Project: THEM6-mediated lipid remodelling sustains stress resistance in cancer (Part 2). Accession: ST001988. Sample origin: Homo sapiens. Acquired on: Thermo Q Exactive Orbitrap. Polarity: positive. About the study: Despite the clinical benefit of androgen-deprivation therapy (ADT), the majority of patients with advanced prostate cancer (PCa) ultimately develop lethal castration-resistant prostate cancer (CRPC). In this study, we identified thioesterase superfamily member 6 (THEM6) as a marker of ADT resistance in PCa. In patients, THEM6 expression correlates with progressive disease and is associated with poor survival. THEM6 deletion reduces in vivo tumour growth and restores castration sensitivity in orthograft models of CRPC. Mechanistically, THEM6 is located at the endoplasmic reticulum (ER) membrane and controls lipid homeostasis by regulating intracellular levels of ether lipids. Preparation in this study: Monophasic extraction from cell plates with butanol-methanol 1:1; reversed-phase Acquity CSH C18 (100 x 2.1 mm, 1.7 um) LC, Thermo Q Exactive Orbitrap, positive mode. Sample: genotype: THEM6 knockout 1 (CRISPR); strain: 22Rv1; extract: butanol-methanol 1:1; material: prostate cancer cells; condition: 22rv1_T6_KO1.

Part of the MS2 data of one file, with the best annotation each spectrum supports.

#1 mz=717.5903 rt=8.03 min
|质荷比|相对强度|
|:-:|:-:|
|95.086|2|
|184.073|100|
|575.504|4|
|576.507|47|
SM 35:1;O2, C40H81N2O6P, [M+H]+; sphingomyelin by its class-specific fragments.
Peak assignments: 184.073 = C5H15NO4P+

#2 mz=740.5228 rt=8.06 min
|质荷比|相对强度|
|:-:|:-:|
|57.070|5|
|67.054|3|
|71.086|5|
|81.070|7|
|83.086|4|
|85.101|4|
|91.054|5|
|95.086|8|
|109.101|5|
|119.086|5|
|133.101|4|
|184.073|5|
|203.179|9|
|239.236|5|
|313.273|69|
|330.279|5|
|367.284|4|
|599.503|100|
Level 3: PE 36:4 | C41H74NO8P | [M+H]+.
Peak assignments: 57.070 = C4H9+ | 71.086 = C5H11+ | 81.070 = C6H9+ | 83.086 = C6H11+ | 91.054 = C7H7+ | 95.086 = C7H11+ | 109.101 = C8H13+ | 119.086 = C9H11+ | 133.101 = C10H13+ | 203.179 = C15H23+ | 239.236 = C16H31O+ | 313.273 = C19H37O3+ | 330.279 = C22H36NO+ | 599.503 = C39H67O4+ (C2H8NO4P lost)

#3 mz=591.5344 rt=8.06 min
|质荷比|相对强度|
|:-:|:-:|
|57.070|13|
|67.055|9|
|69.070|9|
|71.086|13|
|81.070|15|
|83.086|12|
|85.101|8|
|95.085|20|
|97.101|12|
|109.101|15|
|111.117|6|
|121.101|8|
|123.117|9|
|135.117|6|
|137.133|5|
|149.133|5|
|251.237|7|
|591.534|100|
The ion is C38H71O4+. Class: Glycerolipids. Estimated probability 1.00.
Peak assignments: 57.070 = C4H9+ | 67.055 = C5H7+ | 69.070 = C5H9+ | 71.086 = C5H11+ | 81.070 = C6H9+ | 83.086 = C6H11+ | 85.101 = C6H13+ | 95.085 = C7H11+ | 97.101 = C7H13+ | 109.101 = C8H13+ | 111.117 = C8H15+ | 121.101 = C9H13+ | 123.117 = C9H15+ | 135.117 = C10H15+ | 137.133 = C10H17+ | 149.133 = C11H17+ | 251.237 = C17H31O+ | 591.534 = precursor

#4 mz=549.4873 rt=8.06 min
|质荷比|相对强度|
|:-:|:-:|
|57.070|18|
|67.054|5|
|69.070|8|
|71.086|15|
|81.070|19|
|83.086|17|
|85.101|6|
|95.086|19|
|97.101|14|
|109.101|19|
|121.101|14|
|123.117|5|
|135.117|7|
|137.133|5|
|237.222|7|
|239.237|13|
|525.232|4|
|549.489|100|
The ion is C35H65O4+. Class: Glycerolipids. Estimated probability 0.99.
Peak assignments: 57.070 = C4H9+ | 67.054 = C5H7+ | 69.070 = C5H9+ | 71.086 = C5H11+ | 81.070 = C6H9+ | 83.086 = C6H11+ | 85.101 = C6H13+ | 95.086 = C7H11+ | 97.101 = C7H13+ | 109.101 = C8H13+ | 121.101 = C9H13+ | 123.117 = C9H15+ | 135.117 = C10H15+ | 137.133 = C10H17+ | 237.222 = C16H29O+ | 239.237 = C16H31O+ | 549.489 = precursor

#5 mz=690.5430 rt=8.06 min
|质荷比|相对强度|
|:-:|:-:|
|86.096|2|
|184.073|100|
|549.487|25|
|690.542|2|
Lipid: PC O-30:1 (C38H76NO7P, [M+H]+).
Peak assignments: 184.073 = C5H15NO4P+ | 549.487 = C35H65O4+ (C3H12NO3P lost) | 690.542 = precursor

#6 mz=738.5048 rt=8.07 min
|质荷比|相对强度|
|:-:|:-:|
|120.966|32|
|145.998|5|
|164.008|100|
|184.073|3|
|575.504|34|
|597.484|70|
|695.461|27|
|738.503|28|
C39H74NNaO8P+; most likely C39H74NO8P as [M+Na]+. No structure assigned. Class: Glycerophospholipids. Estimated probability 0.95.
Peak assignments: 145.998 = C2H6NNaO3P+ | 164.008 = C2H8NNaO4P+ | 575.504 = C37H67O4+ (C2H7NNaO4P lost) | 597.484 = C37H66NaO4+ (C2H8NO4P lost) | 695.461 = C37H69NaO8P+ (C2H5N lost) | 738.503 = precursor

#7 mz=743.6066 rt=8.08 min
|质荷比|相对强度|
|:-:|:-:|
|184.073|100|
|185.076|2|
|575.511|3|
sphingomyelin; SM 37:2;O2; C42H83N2O6P; [M+H]+.
Peak assignments: 184.073 = C5H15NO4P+

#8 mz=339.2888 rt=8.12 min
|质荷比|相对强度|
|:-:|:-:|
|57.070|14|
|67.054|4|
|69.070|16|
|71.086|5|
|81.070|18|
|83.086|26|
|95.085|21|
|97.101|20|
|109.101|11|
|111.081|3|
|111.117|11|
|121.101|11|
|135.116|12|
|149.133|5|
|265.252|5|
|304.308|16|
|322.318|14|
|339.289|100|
The ion is C21H39O3+. Class: Glycerolipids. Possibly formed in the source. Estimated probability 1.00.
Peak assignments: 57.070 = C4H9+ | 67.054 = C5H7+ | 69.070 = C5H9+ | 71.086 = C5H11+ | 81.070 = C6H9+ | 83.086 = C6H11+ | 95.085 = C7H11+ | 97.101 = C7H13+ | 109.101 = C8H13+ | 111.081 = C7H11O+ | 111.117 = C8H15+ | 121.101 = C9H13+ | 135.116 = C10H15+ | 149.133 = C11H17+ (C10H22O3 lost) | 265.252 = C18H33O+ (C3H6O2 lost) | 339.289 = precursor

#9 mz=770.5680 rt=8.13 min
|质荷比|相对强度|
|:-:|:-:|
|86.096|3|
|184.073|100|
C43H81NO8P+; most likely C43H80NO8P as [M+H]+. No structure assigned. Class: Glycerophospholipids. Estimated probability 0.95.
Peak assignments: 184.073 = C5H15NO4P+

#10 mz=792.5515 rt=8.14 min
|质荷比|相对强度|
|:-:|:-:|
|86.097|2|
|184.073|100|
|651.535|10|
The ion is C43H80NNaO8P+. Class: Glycerophospholipids. Another ion of the same compound would help confirm this. Estimated probability 0.93.

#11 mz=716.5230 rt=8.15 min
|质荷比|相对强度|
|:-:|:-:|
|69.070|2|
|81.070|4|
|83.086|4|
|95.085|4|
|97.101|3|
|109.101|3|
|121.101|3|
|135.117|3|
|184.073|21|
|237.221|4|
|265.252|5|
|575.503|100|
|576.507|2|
The ion is C39H75NO8P+. Class: Glycerophospholipids. Estimated probability 1.00.
Peak assignments: 95.085 = C7H11+ | 184.073 = C5H15NO4P+ | 237.221 = C16H29O+ | 265.252 = C18H33O+ | 575.503 = C37H67O4+ (C2H8NO4P lost)

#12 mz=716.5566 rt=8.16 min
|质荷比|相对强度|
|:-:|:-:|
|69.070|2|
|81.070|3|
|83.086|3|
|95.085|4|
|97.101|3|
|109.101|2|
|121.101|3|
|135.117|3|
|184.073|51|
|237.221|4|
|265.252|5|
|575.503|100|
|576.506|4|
Level 3: PC O-32:2 | C40H78NO7P | [M+H]+.
Peak assignments: 184.073 = C5H15NO4P+ | 237.221 = C16H29O+ | 265.252 = C18H33O+ | 575.503 = C37H67O4+ (C3H12NO3P lost)
